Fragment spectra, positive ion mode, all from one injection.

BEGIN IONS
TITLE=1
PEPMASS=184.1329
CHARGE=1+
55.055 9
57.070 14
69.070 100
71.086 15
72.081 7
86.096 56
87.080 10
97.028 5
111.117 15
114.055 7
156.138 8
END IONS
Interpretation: The ion is C10H18NO2+. Confidence 0.99. Retention 253 s.
Assigned peaks: 156.138 = C9H18NO+ (loss of CO); 114.055 = C5H8NO2+ (loss of C5H10); 111.117 = C8H15+ (loss of C2H3NO2); 97.028 = C5H5O2+ (loss of C5H13N); 87.080 = C5H11O+ (loss of C5H7NO); 86.096 = C5H12N+ (loss of C5H6O2); 72.081 = C4H10N+; 71.086 = C5H11+; 69.070 = C5H9+; 57.070 = C4H9+; 55.055 = C4H7+

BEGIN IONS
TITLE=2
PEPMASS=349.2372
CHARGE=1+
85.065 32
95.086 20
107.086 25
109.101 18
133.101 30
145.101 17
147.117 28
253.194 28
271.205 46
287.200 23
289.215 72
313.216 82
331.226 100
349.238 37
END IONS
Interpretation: C21H33O4+; most likely C21H32O4 as [M+H]+. No structure assigned. Confidence 0.93. Retention 243 s.
Candidates for C21H32O4 [M+H]+, with the chance of each: CC(=O)C1(O)CCC2C3CCC4CC(O)CCC4(C)C3C(=O)CC21C (0.35); CC(=O)C1CCC2C3CCC4CC(O)C(O)CC4(C)C3C(=O)CC12C (0.09); Alfadolone, CC12CC(=O)C3C(CCC4CC(O)CCC43C)C1CCC2C(=O)CO (0.08); CC(=O)C1CCC2C3CCC4CC(=O)C(O)(O)CC4(C)C3CCC12C (0.04); CC(=O)C1CCC2C3CCC4CC5(O)CCC4(C)C3(O5)C(O)CC12C (0.03); something else (0.41)
Assigned peaks: 349.238 = precursor; 331.226 = C21H31O3+ (loss of H2O); 313.216 = C21H29O2+ (loss of 2 H2O); 289.215 = C19H29O2+ (loss of C2H4O2); 287.200 = C19H27O2+ (loss of C2H6O2); 271.205 = C19H27O+ (loss of C2H6O3); 147.117 = C11H15+; 145.101 = C11H13+; 133.101 = C10H13+; 109.101 = C8H13+; 107.086 = C8H11+; 95.086 = C7H11+; 85.065 = C5H9O+

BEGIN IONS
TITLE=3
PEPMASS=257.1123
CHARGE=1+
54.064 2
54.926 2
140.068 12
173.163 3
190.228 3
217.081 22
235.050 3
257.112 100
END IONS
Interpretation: Unknown. Retention 236 s.

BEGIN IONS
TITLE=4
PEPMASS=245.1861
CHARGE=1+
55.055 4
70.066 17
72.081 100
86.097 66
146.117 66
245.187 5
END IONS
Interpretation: C12H25N2O3+; most likely C12H24N2O3 as [M+H]+. No structure assigned. Confidence 0.99. Retention 162 s.
Assigned peaks: 245.187 = precursor; 146.117 = C7H16NO2+ (loss of C5H9NO); 86.097 = C5H12N+; 72.081 = C4H10N+; 70.066 = C4H8N+; 55.055 = C4H7+

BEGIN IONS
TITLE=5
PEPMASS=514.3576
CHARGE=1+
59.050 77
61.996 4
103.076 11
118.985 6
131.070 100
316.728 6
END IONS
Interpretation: C24H52NO10+; most likely C24H48O10 as [M+NH4]+. No structure assigned. Confidence 0.97. Retention 277 s.
Candidates for C24H48O10 [M+NH4]+, with the chance of each: CC(O)COC(C)COC(C)COC(C)COC(C)COC(C)COC(C)COC(C)C(=O)O (in silico) (0.16); CC(O)COC(C)COC(C)COC(C)C(=O)OC(C)COC(C)COC(C)COC(C)CO (0.08); CC(O)COC(C)COC(C)COC(C)COC(C)COC(C)COC(C)COCCC(=O)O (0.04); something else (0.72)
Assigned peaks: 131.070 = C6H11O3+; 103.076 = C5H11O2+; 59.050 = C3H7O+

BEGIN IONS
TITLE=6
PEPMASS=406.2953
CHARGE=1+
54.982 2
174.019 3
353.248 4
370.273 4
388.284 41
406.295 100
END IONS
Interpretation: The ion is C24H40NO4+. Confidence 0.99. Retention 231 s.
Assigned peaks: 406.295 = precursor; 388.284 = C24H38NO3+ (loss of H2O); 370.273 = C24H36NO2+ (loss of 2 H2O); 353.248 = C24H33O2+ (loss of 2 H2O + NH3)

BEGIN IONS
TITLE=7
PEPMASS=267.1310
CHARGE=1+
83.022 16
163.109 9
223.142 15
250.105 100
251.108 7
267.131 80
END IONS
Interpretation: C11H20N2NaO4+; most likely C11H20N2O4 as [M+Na]+. No structure assigned. Confidence 0.98. Retention 252 s.
Candidates for C11H20N2O4 [M+Na]+, with the chance of each: 2-(carbamoylcarbamoyl)-2-ethyl-3-methylhexanoic acid, CCCC(C)C(CC)(C(=O)O)C(=O)NC(N)=O (0.25); something else (0.75)
Assigned peaks: 267.131 = precursor; 250.105 = C11H17NNaO4+ (loss of NH3); 223.142 = C10H20N2NaO2+ (loss of CO2); 163.109 = C9H16NaO+

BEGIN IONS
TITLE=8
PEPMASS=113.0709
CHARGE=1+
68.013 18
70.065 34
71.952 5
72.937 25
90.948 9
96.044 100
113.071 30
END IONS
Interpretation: The ion is C5H9N2O+. Confidence 1.00. Retention 235 s.
Assigned peaks: 113.071 = precursor; 96.044 = C5H6NO+ (loss of NH3); 70.065 = C4H8N+ (loss of HNCO); 68.013 = C3H2NO+ (loss of C2H7N)

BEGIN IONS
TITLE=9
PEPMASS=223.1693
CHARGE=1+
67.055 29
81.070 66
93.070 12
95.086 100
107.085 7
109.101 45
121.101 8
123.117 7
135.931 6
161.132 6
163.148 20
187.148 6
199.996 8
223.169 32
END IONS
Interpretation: The ion is C14H23O2+. Confidence 1.00. Retention 318 s.
Assigned peaks: 223.169 = precursor; 187.148 = C14H19+ (loss of 2 H2O); 163.148 = C12H19+ (loss of C2H4O2); 161.132 = C12H17+ (loss of C2H6O2); 123.117 = C9H15+; 121.101 = C9H13+; 109.101 = C8H13+; 107.085 = C8H11+; 95.086 = C7H11+; 93.070 = C7H9+; 81.070 = C6H9+; 67.055 = C5H7+

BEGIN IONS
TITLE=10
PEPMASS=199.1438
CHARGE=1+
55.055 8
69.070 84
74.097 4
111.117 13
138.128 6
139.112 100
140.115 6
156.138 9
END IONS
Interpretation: The ion is C10H19N2O2+. Confidence 1.00. Retention 250 s.
Assigned peaks: 156.138 = C9H18NO+ (loss of HNCO); 139.112 = C9H15O+ (loss of CH4N2O); 138.128 = C9H16N+ (loss of CH3NO2); 111.117 = C8H15+ (loss of C2H4N2O2); 74.097 = C4H12N+; 69.070 = C5H9+; 55.055 = C4H7+

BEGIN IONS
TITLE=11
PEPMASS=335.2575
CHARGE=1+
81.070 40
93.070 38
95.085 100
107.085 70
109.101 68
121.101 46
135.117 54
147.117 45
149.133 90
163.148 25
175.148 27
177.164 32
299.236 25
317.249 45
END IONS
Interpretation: The ion is C21H35O3+. Confidence 1.00. Retention 293 s.
Assigned peaks: 299.236 = C21H31O+ (loss of 2 H2O); 177.164 = C13H21+; 175.148 = C13H19+; 163.148 = C12H19+; 149.133 = C11H17+; 147.117 = C11H15+; 135.117 = C10H15+; 121.101 = C9H13+; 109.101 = C8H13+; 107.085 = C8H11+; 95.085 = C7H11+; 93.070 = C7H9+; 81.070 = C6H9+

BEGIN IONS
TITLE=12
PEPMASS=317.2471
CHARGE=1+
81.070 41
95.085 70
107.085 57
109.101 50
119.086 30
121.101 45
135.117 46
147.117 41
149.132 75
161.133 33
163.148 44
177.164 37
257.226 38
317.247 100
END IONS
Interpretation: Level 3: related to the [M+H-H2O]+ ion of Lithocholic acid, CC(CCC(=O)O)C1CCC2C3CCC4CC(O)CCC4(C)C3CCC12C, with -C3H6 (-42.0470 Da). That gives C21H33O2+. Treat the relationship as a lead only. Co-elutes with scan 11, which gives this ion as a fragment: possibly formed in the source. Retention 292 s.
Assigned peaks: 317.247 = precursor; 177.164 = C13H21+; 163.148 = C12H19+; 161.133 = C12H17+; 149.132 = C11H17+; 147.117 = C11H15+; 135.117 = C10H15+; 121.101 = C9H13+; 119.086 = C9H11+; 109.101 = C8H13+; 107.085 = C8H11+; 95.085 = C7H11+; 81.070 = C6H9+

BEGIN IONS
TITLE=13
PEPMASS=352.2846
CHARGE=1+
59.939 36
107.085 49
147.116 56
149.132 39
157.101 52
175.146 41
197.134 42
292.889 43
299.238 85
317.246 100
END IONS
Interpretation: The ion is C21H38NO3+. Confidence 0.99. Retention 289 s.
Candidates for C21H34O3 [M+NH4]+, with the chance of each: 5alpha-pregnan-3alpha,11beta-diol-20-one, CC(=O)C1CCC2C3CCC4CC(O)CCC4(C)C3C(O)CC12C (0.16); CC(=O)C1(O)CCC2C3CCC4CC(O)CCC4(C)C3CCC21C (0.12); 11-Keto-pregnanediol, CC(O)C1CCC2C3CCC4CC(O)CCC4(C)C3C(=O)CC12C (0.08); something else (0.64)
Assigned peaks: 317.246 = C21H33O2+ (loss of H2O + NH3); 299.238 = C21H31O+ (loss of 2 H2O + NH3); 157.101 = C12H13+; 149.132 = C11H17+; 147.116 = C11H15+; 107.085 = C8H11+

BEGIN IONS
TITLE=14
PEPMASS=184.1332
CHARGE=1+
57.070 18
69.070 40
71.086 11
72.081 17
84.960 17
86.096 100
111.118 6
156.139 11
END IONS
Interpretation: The ion is C10H18NO2+. Confidence 1.00. Retention 166 s.
Assigned peaks: 156.139 = C9H18NO+ (loss of CO); 111.118 = C8H15+ (loss of C2H3NO2); 86.096 = C5H12N+ (loss of C5H6O2); 72.081 = C4H10N+; 71.086 = C5H11+; 69.070 = C5H9+; 57.070 = C4H9+

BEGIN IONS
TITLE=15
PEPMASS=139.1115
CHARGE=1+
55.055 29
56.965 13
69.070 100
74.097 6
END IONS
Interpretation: The ion is C9H15O+. Confidence 0.99. Retention 251 s.
Assigned peaks: 69.070 = C5H9+ (loss of C4H6O); 55.055 = C4H7+ (loss of C5H8O)

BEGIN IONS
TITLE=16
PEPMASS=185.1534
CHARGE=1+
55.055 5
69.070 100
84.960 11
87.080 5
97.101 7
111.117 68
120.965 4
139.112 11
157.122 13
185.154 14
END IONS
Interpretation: The ion is C11H21O2+. Confidence 1.00. Retention 299 s.
Assigned peaks: 185.154 = precursor; 157.122 = C9H17O2+ (loss of C2H4); 139.112 = C9H15O+ (loss of C2H6O); 111.117 = C8H15+ (loss of C3H6O2); 97.101 = C7H13+ (loss of C4H8O2); 87.080 = C5H11O+ (loss of C6H10O); 69.070 = C5H9+; 55.055 = C4H7+

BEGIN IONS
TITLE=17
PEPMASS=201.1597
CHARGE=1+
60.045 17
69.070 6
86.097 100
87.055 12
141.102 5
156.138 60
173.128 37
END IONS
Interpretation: The ion is C10H21N2O2+. Confidence 0.98. Retention 166 s.
Assigned peaks: 173.128 = C8H17N2O2+ (loss of C2H4); 156.138 = C9H18NO+ (loss of CH3NO); 141.102 = C7H13N2O+ (loss of C3H8O); 87.055 = C3H7N2O+; 86.097 = C5H12N+; 69.070 = C5H9+; 60.045 = C2H6NO+

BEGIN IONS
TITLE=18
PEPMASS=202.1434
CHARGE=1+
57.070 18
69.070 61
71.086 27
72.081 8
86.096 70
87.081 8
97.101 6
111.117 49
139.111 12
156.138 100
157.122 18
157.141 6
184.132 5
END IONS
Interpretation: C10H20NO3+; most likely C10H19NO3 as [M+H]+. No structure assigned. Confidence 0.99. Retention 252 s.
Assigned peaks: 184.132 = C10H18NO2+ (loss of H2O); 157.122 = C9H17O2+ (loss of CH3NO); 156.138 = C9H18NO+ (loss of CH2O2); 139.111 = C9H15O+ (loss of CH5NO2); 111.117 = C8H15+ (loss of C2H5NO3); 97.101 = C7H13+; 87.081 = C5H11O+; 86.096 = C5H12N+; 72.081 = C4H10N+; 71.086 = C5H11+; 69.070 = C5H9+; 57.070 = C4H9+

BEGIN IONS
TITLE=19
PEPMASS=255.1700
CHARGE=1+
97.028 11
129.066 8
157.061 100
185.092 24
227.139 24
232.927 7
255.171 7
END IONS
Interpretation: C13H23N2O3+; most likely C13H22N2O3 as [M+H]+. No structure assigned. Likely class: Diazines. Confidence 0.97. Retention 265 s.
Candidates for C13H22N2O3 [M+H]+, with the chance of each: 1,5-diethyl-5-pentan-2-yl-1,3-diazinane-2,4,6-trione, CCCC(C)C1(CC)C(=O)NC(=O)N(CC)C1=O (0.13); 5,5-diethyl-1-pentan-3-yl-1,3-diazinane-2,4,6-trione, CCC(CC)N1C(=O)NC(=O)C(CC)(CC)C1=O (0.04); something else (0.83)
Assigned peaks: 255.171 = precursor; 227.139 = C11H19N2O3+ (loss of C2H4); 185.092 = C8H13N2O3+ (loss of C5H10); 157.061 = C6H9N2O3+ (loss of C7H14); 129.066 = C5H9N2O2+; 97.028 = C5H5O2+

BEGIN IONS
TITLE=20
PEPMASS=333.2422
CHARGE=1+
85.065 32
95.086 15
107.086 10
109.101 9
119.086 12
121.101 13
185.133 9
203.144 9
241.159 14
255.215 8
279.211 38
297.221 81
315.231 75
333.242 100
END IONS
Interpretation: Formula C21H32O3, ion [M+H]+. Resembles Alfaxalone (CC(=O)C1CCC2C3CCC4CC(O)CCC4(C)C3C(=O)CC12C) but not peak for peak; possibly an isomer. Retention 197 s.
Assigned peaks: 333.242 = precursor; 315.231 = C21H31O2+ (loss of H2O); 297.221 = C21H29O+ (loss of 2 H2O); 279.211 = C21H27+ (loss of 3 H2O); 185.133 = C14H17+; 121.101 = C9H13+; 119.086 = C9H11+; 109.101 = C8H13+; 107.086 = C8H11+; 95.086 = C7H11+; 85.065 = C5H9O+

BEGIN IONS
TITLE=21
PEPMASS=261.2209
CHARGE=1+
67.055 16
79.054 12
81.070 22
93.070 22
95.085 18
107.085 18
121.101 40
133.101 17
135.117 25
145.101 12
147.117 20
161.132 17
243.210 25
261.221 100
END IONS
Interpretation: The ion is C18H29O+. Confidence 1.00. Retention 319 s.
Assigned peaks: 261.221 = precursor; 243.210 = C18H27+ (loss of H2O); 161.132 = C12H17+; 147.117 = C11H15+; 145.101 = C11H13+; 135.117 = C10H15+; 133.101 = C10H13+; 121.101 = C9H13+; 107.085 = C8H11+; 95.085 = C7H11+; 93.070 = C7H9+; 81.070 = C6H9+; 79.054 = C6H7+; 67.055 = C5H7+

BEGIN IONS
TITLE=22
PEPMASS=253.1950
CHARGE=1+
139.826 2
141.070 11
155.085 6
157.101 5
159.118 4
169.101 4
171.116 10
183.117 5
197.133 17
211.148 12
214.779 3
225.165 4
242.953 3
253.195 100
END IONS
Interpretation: The ion is C19H25+. Confidence 1.00. Retention 244 s.
Assigned peaks: 253.195 = precursor; 225.165 = C17H21+ (loss of C2H4); 211.148 = C16H19+ (loss of C3H6); 197.133 = C15H17+ (loss of C4H8); 183.117 = C14H15+ (loss of C5H10); 171.116 = C13H15+ (loss of C6H10); 169.101 = C13H13+ (loss of C6H12); 157.101 = C12H13+ (loss of C7H12); 155.085 = C12H11+ (loss of C7H14); 141.070 = C11H9+

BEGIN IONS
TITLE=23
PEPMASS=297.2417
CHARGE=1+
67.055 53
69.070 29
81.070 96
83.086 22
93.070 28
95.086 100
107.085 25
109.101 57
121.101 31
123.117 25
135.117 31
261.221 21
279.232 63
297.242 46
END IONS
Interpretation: The ion is C18H33O3+. Confidence 1.00. Retention 319 s.
Assigned peaks: 297.242 = precursor; 279.232 = C18H31O2+ (loss of H2O); 261.221 = C18H29O+ (loss of 2 H2O); 135.117 = C10H15+; 123.117 = C9H15+; 121.101 = C9H13+; 109.101 = C8H13+; 107.085 = C8H11+; 95.086 = C7H11+; 93.070 = C7H9+; 83.086 = C6H11+; 81.070 = C6H9+; 69.070 = C5H9+; 67.055 = C5H7+

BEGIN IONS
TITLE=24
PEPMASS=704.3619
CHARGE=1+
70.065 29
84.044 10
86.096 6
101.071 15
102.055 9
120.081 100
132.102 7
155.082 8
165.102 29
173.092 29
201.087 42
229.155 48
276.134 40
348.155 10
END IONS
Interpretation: C33H50N7O10+; most likely C33H49N7O10 as [M+H]+. No structure assigned. Confidence 0.96. Retention 185 s.
Assigned peaks: 348.155 = C17H22N3O5+; 276.134 = C14H18N3O3+; 229.155 = C11H21N2O3+; 201.087 = C8H13N2O4+; 173.092 = C7H13N2O3+; 165.102 = C9H13N2O+; 155.082 = C7H11N2O2+; 132.102 = C6H14NO2+; 120.081 = C8H10N+; 102.055 = C4H8NO2+; 101.071 = C4H9N2O+; 86.096 = C5H12N+; 84.044 = C4H6NO+; 70.065 = C4H8N+

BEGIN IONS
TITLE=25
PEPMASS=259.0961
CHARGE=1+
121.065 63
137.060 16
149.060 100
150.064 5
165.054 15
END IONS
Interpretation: The ion is C15H15O4+. Likely class: Stilbenes. Confidence 1.00. Retention 265 s.
Assigned peaks: 165.054 = C9H9O3+ (loss of C6H6O); 149.060 = C9H9O2+; 137.060 = C8H9O2+; 121.065 = C8H9O+

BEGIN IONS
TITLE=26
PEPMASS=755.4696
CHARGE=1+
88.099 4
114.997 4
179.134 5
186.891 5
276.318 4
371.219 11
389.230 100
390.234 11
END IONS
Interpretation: The ion is C42H68NaO10+. Likely class: Fatty Acyls. Confidence 0.95. Retention 199 s.
Assigned peaks: 371.219 = C21H32NaO4+

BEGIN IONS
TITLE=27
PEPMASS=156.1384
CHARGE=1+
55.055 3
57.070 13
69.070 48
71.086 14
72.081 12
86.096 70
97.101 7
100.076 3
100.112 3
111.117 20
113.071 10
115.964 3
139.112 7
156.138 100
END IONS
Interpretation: The ion is C9H18NO+. Confidence 1.00. Retention 164 s.
Assigned peaks: 156.138 = precursor; 139.112 = C9H15O+ (loss of NH3); 111.117 = C8H15+ (loss of CH3NO); 100.112 = C6H14N+ (loss of C3H4O); 100.076 = C5H10NO+ (loss of C4H8); 97.101 = C7H13+ (loss of C2H5NO); 86.096 = C5H12N+ (loss of C4H6O); 72.081 = C4H10N+ (loss of C5H8O); 71.086 = C5H11+ (loss of C4H7NO); 69.070 = C5H9+ (loss of C4H9NO); 57.070 = C4H9+ (loss of C5H9NO); 55.055 = C4H7+

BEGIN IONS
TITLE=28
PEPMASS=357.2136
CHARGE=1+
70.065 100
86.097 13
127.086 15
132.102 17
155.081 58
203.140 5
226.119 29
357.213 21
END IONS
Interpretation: C16H29N4O5+; most likely C16H28N4O5 as [M+H]+. No structure assigned. Likely class: Polypeptides. Confidence 0.99. Retention 176 s.
Candidates for C16H28N4O5 [M+H]+, with the chance of each: CC(C)CC(NC(=O)C(C)NC(=O)CNC(=O)C1CCCN1)C(=O)O (in silico) (0.12); CCC(C)C(NC(=O)C(C)NC(=O)CNC(=O)C1CCCN1)C(=O)O (in silico) (0.06); something else (0.82)
Assigned peaks: 357.213 = precursor; 226.119 = C10H16N3O3+; 203.140 = C9H19N2O3+; 155.081 = C7H11N2O2+; 132.102 = C6H14NO2+; 127.086 = C6H11N2O+; 86.097 = C5H12N+; 70.065 = C4H8N+

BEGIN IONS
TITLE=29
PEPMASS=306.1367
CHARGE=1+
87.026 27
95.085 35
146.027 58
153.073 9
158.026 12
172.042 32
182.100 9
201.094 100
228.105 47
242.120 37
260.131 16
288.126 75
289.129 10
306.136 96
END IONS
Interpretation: C13H24NO5S+; most likely C13H23NO5S as [M+H]+. No structure assigned. Likely class: Carboxylic acids and derivatives. Confidence 0.98. Retention 188 s.
Assigned peaks: 306.136 = precursor; 288.126 = C13H22NO4S+ (loss of H2O); 260.131 = C12H22NO3S+ (loss of CH2O2); 242.120 = C12H20NO2S+ (loss of CH2O2 + H2O); 228.105 = C11H18NO2S+ (loss of C2H6O3); 201.094 = C10H17O2S+; 182.100 = C10H16NS+; 172.042 = C7H10NO2S+; 158.026 = C6H8NO2S+; 153.073 = C9H13S+; 146.027 = C5H8NO2S+; 95.085 = C7H11+; 87.026 = C4H7S+

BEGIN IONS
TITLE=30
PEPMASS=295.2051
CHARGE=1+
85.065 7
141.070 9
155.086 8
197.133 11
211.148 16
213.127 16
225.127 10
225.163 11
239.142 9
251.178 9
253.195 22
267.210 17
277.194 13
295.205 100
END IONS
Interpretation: The ion is C21H27O+. Confidence 0.92. Retention 244 s.
Assigned peaks: 295.205 = precursor; 277.194 = C21H25+ (loss of H2O); 267.210 = C20H27+ (loss of CO); 253.195 = C19H25+ (loss of C2H2O); 251.178 = C19H23+ (loss of C2H4O); 239.142 = C17H19O+ (loss of C4H8); 225.127 = C16H17O+ (loss of C5H10); 213.127 = C15H17O+ (loss of C6H10); 211.148 = C16H19+ (loss of C5H8O); 197.133 = C15H17+ (loss of C6H10O); 155.086 = C12H11+; 141.070 = C11H9+; 85.065 = C5H9O+

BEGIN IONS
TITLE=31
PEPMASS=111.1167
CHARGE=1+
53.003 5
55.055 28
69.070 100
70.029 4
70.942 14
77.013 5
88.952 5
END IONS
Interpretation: The ion is C8H15+. Confidence 1.00. Retention 254 s.
Assigned peaks: 69.070 = C5H9+ (loss of C3H6); 55.055 = C4H7+ (loss of C4H8)

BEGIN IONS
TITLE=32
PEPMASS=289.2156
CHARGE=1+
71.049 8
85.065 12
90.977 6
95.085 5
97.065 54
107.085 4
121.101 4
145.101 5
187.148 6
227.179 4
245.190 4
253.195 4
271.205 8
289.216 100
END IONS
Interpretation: The ion is C19H29O2+. Confidence 1.00. Retention 243 s.
Assigned peaks: 289.216 = precursor; 271.205 = C19H27O+ (loss of H2O); 253.195 = C19H25+ (loss of 2 H2O); 245.190 = C17H25O+ (loss of C2H4O); 227.179 = C17H23+ (loss of C2H6O2); 187.148 = C14H19+; 145.101 = C11H13+; 121.101 = C9H13+; 107.085 = C8H11+; 97.065 = C6H9O+; 95.085 = C7H11+; 85.065 = C5H9O+; 71.049 = C4H7O+

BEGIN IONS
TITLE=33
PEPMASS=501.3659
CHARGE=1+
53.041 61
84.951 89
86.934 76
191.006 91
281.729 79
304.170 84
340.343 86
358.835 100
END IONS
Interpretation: Unknown. Retention 246 s.

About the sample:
Organism: Rattus
Instrument: Q Exactive
Preparation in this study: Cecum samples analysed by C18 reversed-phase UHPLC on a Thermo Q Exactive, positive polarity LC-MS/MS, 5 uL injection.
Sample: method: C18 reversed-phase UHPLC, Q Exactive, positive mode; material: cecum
Project: SEED - Rat Cecum
